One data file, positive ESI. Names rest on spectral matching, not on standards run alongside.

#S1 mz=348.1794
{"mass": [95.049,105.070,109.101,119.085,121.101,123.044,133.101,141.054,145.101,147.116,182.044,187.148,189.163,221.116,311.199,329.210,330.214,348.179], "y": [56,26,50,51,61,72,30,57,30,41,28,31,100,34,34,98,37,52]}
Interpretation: Assigned ions: 189.163 C14H21+, 141.054 C7H9O3+, 123.044 C7H7O2+, 121.101 C9H13+. Ion C19H26NO5+, likely [M+H]+ of C19H25NO5; structure open. (p = 0.92). tR 3.9 min.

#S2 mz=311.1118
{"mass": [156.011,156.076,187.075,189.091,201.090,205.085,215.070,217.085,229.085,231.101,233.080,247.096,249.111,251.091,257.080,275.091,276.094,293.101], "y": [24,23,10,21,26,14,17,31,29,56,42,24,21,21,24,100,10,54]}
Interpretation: Peaks explained: 293.101 C15H17O6+, 275.091 C15H15O5+, 233.080 C13H13O4+, 231.101 C14H15O3+. Ion formula C15H19O7+; adduct and structure open. (p = 1.00). tR 3.9 min.

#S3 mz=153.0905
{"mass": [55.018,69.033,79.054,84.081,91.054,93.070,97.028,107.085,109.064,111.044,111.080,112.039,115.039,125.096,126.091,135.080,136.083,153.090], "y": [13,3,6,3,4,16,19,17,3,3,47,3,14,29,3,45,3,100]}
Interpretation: Peaks explained: 135.080 C9H11O+, 125.096 C8H13O+, 111.080 C7H11O+, 97.028 C5H5O2+. Ion formula C9H13O2+; adduct and structure open. (p = 1.00). tR 3.9 min.

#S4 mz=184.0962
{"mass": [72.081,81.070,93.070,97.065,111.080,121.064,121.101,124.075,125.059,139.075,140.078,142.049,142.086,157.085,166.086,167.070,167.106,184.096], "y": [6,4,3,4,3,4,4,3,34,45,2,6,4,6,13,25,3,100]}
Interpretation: Peaks explained: 167.070 C9H11O3+, 139.075 C8H11O2+, 125.059 C7H9O2+. Ion C9H14NO3+, likely [M+H]+ of C9H13NO3; structure open. (p = 0.92). tR 3.9 min.
Structure candidates for C9H13NO3 [M+H]+, most likely first: 0.15 3-Aipta, CC(=O)C1=C(O)C(C(C)C)NC1=O; 0.85 something else

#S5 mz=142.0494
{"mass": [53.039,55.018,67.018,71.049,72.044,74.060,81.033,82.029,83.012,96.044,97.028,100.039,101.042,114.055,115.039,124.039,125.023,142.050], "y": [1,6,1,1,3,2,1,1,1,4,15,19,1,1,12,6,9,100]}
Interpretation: Peaks explained: 100.039 C4H6NO2+, 97.028 C5H5O2+. Ion C6H8NO3+, likely [M+H]+ of C6H7NO3; structure open. (p = 0.86). tR 3.9 min.
Structure candidates for C6H7NO3 [M+H]+, most likely first: 0.06 azepane-2,4,5-trione, O=C1CC(=O)C(=O)CCN1; 0.04 4-acetyl-3-hydroxy-1,2-dihydropyrrol-5-one, CC(=O)C1=C(O)CNC1=O; 0.03 4-hydroxy-6-oxo-2,3-dihydro-1H-pyridine-5-carbaldehyde, O=CC1=C(O)CCNC1=O; 0.03 3-acetyl-4-hydroxy-1,2-dihydropyrrol-5-one, CC(=O)C1=C(O)C(=O)NC1; 0.84 something else

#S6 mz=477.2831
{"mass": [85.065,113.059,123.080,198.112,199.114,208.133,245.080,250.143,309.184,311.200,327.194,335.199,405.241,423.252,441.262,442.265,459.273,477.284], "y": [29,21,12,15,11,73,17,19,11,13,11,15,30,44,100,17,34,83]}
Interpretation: Ion formula C27H41O7+; adduct and structure open. (p = 1.00). tR 3.9 min.

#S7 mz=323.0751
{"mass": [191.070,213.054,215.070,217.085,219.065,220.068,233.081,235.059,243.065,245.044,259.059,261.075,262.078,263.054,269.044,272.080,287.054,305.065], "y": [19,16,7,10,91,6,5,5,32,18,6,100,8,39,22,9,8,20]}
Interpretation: Fragments: 263.054 C13H11O6+, 261.075 C14H13O5+, 219.065 C12H11O4+. Ion C15H15O8+, likely [M+H]+ of C15H14O8; structure open. (p = 0.99). tR 4.0 min.
Structure candidates for C15H14O8 [M+H]+, most likely first: 0.32 COc1cc(O)c(C(=O)O)c(C2=CC(=O)OC2(C)CC(=O)O)c1; 0.08 COc1cc(O)c2c(c1)C1(CC(=O)O)OC(=O)CC1(C)OC2=O; 0.06 COc1cc(O)c2c(c1)C(=CC(=O)O)C(C)(CC(=O)O)OC2=O; 0.54 something else

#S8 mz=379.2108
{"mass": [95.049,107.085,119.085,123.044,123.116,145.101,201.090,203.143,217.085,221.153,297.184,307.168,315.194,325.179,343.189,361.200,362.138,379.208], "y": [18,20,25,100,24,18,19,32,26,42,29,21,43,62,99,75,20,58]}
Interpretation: Peaks explained: 361.200 C21H29O5+, 343.189 C21H27O4+, 325.179 C21H25O3+, 315.194 C20H27O3+, 221.153 C14H21O2+, 123.044 C7H7O2+. Best formula C21H30O6 as [M+H]+; not identified further. tR 4.0 min.

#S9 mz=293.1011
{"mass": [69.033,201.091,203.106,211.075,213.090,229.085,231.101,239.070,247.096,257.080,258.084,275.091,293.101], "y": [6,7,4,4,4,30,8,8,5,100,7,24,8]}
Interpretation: Main product ions: 275.091 C15H15O5+, 257.080 C15H13O4+, 231.101 C14H15O3+, 229.085 C14H13O3+. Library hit: Altenuene; C15H16O6; [M+H]+; COc1cc(O)c2c(c1)C1=CC(O)C(O)CC1(C)OC2=O. Compound class: Organoheterocyclic compounds > Benzopyrans. tR 4.0 min.

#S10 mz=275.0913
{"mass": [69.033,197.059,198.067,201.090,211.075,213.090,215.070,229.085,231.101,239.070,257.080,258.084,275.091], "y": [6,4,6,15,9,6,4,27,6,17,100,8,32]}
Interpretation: Assigned ions: 257.080 C15H13O4+, 229.085 C14H13O3+. Ion formula C15H15O5+; adduct and structure open. Class: Benzopyrans. (p = 1.00). tR 4.0 min.

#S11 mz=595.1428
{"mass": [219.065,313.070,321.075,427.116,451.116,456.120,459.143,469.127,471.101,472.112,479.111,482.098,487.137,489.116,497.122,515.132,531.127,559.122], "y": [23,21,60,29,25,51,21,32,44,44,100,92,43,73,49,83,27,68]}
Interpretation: Fragment formulas: 559.122 C30H23O11+, 515.132 C29H23O9+, 497.122 C29H21O8+, 489.116 C27H21O9+, 479.111 C29H19O7+, 321.075 C19H13O5+. Ion formula C30H27O13+; adduct and structure open. (p = 0.98). tR 4.0 min.

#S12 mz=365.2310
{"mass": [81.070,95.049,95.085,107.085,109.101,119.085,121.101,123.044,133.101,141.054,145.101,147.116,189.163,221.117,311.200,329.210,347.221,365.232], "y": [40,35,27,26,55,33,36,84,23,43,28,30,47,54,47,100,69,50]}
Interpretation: Peaks explained: 347.221 C21H31O4+, 329.210 C21H29O3+, 221.117 C13H17O3+, 189.163 C14H21+, 123.044 C7H7O2+, 109.101 C8H13+. Ion formula C21H33O5+; adduct and structure open. (p = 1.00). tR 4.1 min.

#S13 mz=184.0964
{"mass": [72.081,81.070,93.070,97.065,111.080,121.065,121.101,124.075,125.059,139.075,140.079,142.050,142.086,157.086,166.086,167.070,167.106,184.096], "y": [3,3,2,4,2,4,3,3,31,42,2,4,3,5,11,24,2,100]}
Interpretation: Peaks explained: 139.075 C8H11O2+, 125.059 C7H9O2+. Ion C9H14NO3+, likely [M+H]+ of C9H13NO3; structure open. (p = 0.93). tR 4.1 min.
Structure candidates for C9H13NO3 [M+H]+, most likely first: 0.15 3-Aipta, CC(=O)C1=C(O)C(C(C)C)NC1=O; 0.85 something else

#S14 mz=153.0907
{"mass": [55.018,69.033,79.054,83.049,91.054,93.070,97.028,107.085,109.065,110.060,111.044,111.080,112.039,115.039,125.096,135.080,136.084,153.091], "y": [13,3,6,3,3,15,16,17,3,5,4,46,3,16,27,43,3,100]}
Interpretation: Peaks explained: 135.080 C9H11O+, 111.080 C7H11O+. Ion formula C9H13O2+; adduct and structure open. (p = 1.00). tR 4.1 min.

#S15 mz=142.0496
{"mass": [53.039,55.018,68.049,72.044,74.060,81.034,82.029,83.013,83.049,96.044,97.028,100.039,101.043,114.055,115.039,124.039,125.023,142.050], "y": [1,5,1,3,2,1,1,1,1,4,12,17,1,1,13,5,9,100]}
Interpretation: Peaks explained: 125.023 C6H5O3+, 115.039 C5H7O3+, 100.039 C4H6NO2+, 97.028 C5H5O2+. Ion C6H8NO3+, likely [M+H]+ of C6H7NO3; structure open. (p = 0.86). tR 4.1 min.
Structure candidates for C6H7NO3 [M+H]+, most likely first: 0.06 azepane-2,4,5-trione, O=C1CC(=O)C(=O)CCN1; 0.04 4-acetyl-3-hydroxy-1,2-dihydropyrrol-5-one, CC(=O)C1=C(O)CNC1=O; 0.03 4-hydroxy-6-oxo-2,3-dihydro-1H-pyridine-5-carbaldehyde, O=CC1=C(O)CCNC1=O; 0.03 3-acetyl-4-hydroxy-1,2-dihydropyrrol-5-one, CC(=O)C1=C(O)C(=O)NC1; 0.84 something else

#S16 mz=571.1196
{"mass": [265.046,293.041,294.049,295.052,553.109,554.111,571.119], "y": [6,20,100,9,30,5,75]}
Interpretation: Tentative composition C29H24NaO11+. (p = 0.58). tR 4.2 min.

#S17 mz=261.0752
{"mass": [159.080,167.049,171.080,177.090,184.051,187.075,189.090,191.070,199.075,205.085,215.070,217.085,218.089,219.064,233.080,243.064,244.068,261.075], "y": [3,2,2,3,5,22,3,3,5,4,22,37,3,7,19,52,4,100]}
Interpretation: Main product ions: 243.064 C14H11O4+, 217.085 C13H13O3+. Ion formula C14H13O5+; adduct and structure open. (p = 1.00). tR 4.2 min.

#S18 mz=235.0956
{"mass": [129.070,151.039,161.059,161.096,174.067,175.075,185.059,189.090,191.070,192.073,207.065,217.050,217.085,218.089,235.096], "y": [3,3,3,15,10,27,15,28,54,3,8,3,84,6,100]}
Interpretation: Peaks explained: 217.085 C13H13O3+, 191.070 C11H11O3+, 189.090 C12H13O2+, 175.075 C11H11O2+. Ion C13H15O4+, likely [M+H]+ of C13H14O4; structure open. (p = 0.83). tR 4.2 min.

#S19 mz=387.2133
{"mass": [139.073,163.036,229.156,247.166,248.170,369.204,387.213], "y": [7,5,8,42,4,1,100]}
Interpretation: Fragment formulas: 247.166 C14H24NaO2+, 229.156 C14H22NaO+, 163.036 C7H8NaO3+, 139.073 C6H12NaO2+. Ion C21H32NaO5+, likely [M+Na]+ of C21H32O5; structure open. (p = 0.95). tR 4.3 min.
Structure candidates for C21H32O5 [M+Na]+, most likely first: 0.21 Talarolutin B, CC1CC(=O)C2=C(O1)OC1(C)CCC3C(C)(C)C(O)CC(O)C3(C)C1C2; 0.11 Tricycloalternarene 6a, CC(CCC(O)C(C)(C)O)C1=CCC2(C)OC3=C(CC12)C(=O)CCC3O; 0.11 Tricycloalternarene E, CC(CO)CCCC(C)C1=CCC2(C)OC3=C(CC12O)C(=O)C(O)CC3; 0.08 Tricycloalternarene 6b, CC(CCC(O)C(C)(C)O)C1=CCC2(C)OC3=C(CC12)C(=O)C(O)CC3; 0.49 something else

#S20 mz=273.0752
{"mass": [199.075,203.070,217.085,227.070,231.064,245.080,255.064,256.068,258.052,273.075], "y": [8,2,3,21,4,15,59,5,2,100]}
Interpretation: Main product ions: 255.064 C15H11O4+, 245.080 C14H13O4+, 231.064 C13H11O4+, 227.070 C14H11O3+, 217.085 C13H13O3+, 199.075 C13H11O2+. Ion formula C15H13O5+; adduct and structure open. (p = 1.00). tR 4.3 min.

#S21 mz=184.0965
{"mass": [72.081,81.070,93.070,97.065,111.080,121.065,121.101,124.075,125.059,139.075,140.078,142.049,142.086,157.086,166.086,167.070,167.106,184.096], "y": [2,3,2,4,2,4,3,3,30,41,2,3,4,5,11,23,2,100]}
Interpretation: Main product ions: 167.070 C9H11O3+, 166.086 C9H12NO2+, 157.086 C8H13O3+, 139.075 C8H11O2+, 125.059 C7H9O2+, 97.065 C6H9O+. Ion C9H14NO3+, likely [M+H]+ of C9H13NO3; structure open. (p = 0.93). tR 4.3 min.
Structure candidates for C9H13NO3 [M+H]+, most likely first: 0.15 3-Aipta, CC(=O)C1=C(O)C(C(C)C)NC1=O; 0.85 something else

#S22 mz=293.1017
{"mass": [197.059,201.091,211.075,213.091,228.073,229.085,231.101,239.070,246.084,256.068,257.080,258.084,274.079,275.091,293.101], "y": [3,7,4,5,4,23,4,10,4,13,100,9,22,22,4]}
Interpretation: Assigned ions: 257.080 C15H13O4+, 229.085 C14H13O3+. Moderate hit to Altenuene, C1=C2c3cc(OC)cc(O)c3C(=O)OC2(C)CC(O)C1O; C15H16O6 as [M+H]+. The formula is firmer than the structure. Compound class: Organoheterocyclic compounds > Benzopyrans. tR 4.3 min.

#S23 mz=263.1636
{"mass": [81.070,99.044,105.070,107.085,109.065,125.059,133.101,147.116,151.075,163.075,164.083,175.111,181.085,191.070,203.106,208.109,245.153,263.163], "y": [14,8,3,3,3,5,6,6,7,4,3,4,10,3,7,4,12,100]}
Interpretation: Main product ions: 245.153 C16H21O2+, 181.085 C10H13O3+, 81.070 C6H9+. Ion C16H23O3+, likely [M+H]+ of C16H22O3; structure open. (p = 0.87). tR 4.3 min.

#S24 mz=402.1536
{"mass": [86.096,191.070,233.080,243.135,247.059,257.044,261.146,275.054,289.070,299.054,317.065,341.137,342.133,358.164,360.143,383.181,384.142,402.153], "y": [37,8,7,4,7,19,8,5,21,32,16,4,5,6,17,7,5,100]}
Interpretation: Main product ions: 299.054 C16H11O6+, 86.096 C5H12N+. Tentative composition C21H24NO7+. (p = 0.59). tR 4.3 min.

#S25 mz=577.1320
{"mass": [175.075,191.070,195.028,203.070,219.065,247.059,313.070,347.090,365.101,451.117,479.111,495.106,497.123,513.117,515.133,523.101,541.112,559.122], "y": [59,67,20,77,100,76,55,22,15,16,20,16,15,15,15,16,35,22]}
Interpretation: Peaks explained: 313.070 C17H13O6+, 247.059 C13H11O5+, 219.065 C12H11O4+, 203.070 C12H11O3+, 191.070 C11H11O3+, 175.075 C11H11O2+. Ion C30H25O12+, likely [M+H]+ of C30H24O12; structure open. (p = 0.94). tR 4.4 min.

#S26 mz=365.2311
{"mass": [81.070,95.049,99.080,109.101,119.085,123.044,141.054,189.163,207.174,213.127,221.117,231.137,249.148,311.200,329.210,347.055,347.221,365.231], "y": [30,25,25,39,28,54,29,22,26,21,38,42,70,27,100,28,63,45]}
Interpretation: Assigned ions: 347.221 C21H31O4+, 329.210 C21H29O3+, 249.148 C15H21O3+, 123.044 C7H7O2+. Ion formula C21H33O5+; adduct and structure open. Class: Prenol lipids. (p = 1.00). tR 4.4 min.

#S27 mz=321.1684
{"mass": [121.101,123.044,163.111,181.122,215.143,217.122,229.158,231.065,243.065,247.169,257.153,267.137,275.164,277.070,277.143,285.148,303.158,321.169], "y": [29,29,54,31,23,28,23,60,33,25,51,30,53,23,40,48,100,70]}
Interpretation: Fragment formulas: 303.158 C18H23O4+, 275.164 C17H23O3+, 257.153 C17H21O2+, 163.111 C11H15O+. Ion C18H25O5+, likely [M+H]+ of C18H24O5; structure open. (p = 0.92). tR 4.4 min.

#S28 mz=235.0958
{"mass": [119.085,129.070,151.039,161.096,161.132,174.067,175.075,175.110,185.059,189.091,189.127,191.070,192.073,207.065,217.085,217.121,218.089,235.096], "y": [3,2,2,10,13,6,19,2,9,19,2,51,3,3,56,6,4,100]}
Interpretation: Fragment formulas: 217.085 C13H13O3+, 191.070 C11H11O3+. Ion C13H15O4+, likely [M+H]+ of C13H14O4; structure open. (p = 0.83). tR 4.4 min.

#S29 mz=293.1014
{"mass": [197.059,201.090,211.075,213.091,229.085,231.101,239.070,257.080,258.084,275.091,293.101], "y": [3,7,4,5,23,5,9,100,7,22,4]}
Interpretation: Fragment formulas: 275.091 C15H15O5+, 257.080 C15H13O4+, 229.085 C14H13O3+. Level 2: Altenuene | C15H16O6 | [M+H]+ | C1(O)CC2(C)OC(=O)c3c(O)cc(OC)cc3C2=CC1O. Compound class: Organoheterocyclic compounds > Benzopyrans. tR 4.5 min.

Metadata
Species: Alternaria
Mass spectrometer: Q Exactive
Sample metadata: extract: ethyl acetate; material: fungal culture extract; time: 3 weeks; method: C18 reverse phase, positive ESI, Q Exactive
Project: Chemical and Genetic Fungal Diversity
Keywords: LCMS, ALTERNARIA
